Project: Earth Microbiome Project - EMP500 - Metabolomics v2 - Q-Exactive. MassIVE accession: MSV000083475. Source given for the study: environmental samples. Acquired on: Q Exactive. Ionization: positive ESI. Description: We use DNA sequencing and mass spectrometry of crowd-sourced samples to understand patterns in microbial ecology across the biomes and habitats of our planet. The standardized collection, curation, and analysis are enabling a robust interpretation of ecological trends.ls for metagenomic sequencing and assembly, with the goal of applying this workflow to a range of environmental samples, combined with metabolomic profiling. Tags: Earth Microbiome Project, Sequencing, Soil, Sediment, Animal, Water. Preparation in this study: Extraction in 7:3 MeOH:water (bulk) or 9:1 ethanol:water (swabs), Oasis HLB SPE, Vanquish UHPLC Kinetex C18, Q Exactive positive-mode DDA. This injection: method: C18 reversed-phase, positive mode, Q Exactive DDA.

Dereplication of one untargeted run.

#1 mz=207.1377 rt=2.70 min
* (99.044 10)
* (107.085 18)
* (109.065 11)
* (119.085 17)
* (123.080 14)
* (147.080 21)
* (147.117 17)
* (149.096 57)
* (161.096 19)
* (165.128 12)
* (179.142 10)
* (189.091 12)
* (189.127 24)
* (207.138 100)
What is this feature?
Likely formula C13H18O2 ([M+H]+, ion C13H19O2+).
Structure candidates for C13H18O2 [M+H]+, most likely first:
4-Oxo-b-ionone, CC(=O)C=CC1=C(C)C(=O)CCC1(C)C (0.07)
CC1=CCC2(O1)C(C)=CC(=O)CC2(C)C (0.06)
3,5,5-trimethyl-4-[(E)-3-oxobut-1-enyl]cyclohex-3-en-1-one, CC(=O)C=CC1=C(C)CC(=O)CC1(C)C (0.05)
other (0.82)

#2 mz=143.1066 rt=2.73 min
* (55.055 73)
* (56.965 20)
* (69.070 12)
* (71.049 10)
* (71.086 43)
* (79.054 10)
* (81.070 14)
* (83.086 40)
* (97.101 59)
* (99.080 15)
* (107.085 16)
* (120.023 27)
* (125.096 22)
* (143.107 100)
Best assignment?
Assigned ions: 97.101 C7H13+, 83.086 C6H11+, 71.086 C5H11+, 55.055 C4H7+. Composition C8H15O2+; not identified further.
Structure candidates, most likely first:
Octane-2,3-dione, CCCCCC(=O)C(C)=O as [M+H]+ (0.08)
3,5-dihydroxyoctanal, CCCC(O)CC(O)CC=O as [M+H-H2O]+ (0.05)
1,2-dihydroxyoctan-3-one, CCCCCC(=O)C(O)CO as [M+H-H2O]+ (0.03)
other (0.84)

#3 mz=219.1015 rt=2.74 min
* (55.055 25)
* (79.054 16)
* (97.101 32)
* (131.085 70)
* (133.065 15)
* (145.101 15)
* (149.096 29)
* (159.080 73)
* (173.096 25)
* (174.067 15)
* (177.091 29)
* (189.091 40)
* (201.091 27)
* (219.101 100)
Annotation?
Fragment formulas: 189.091 C12H13O2+, 177.091 C11H13O2+, 159.080 C11H11O+, 131.085 C10H11+. Composition C13H15O3+; not identified further.
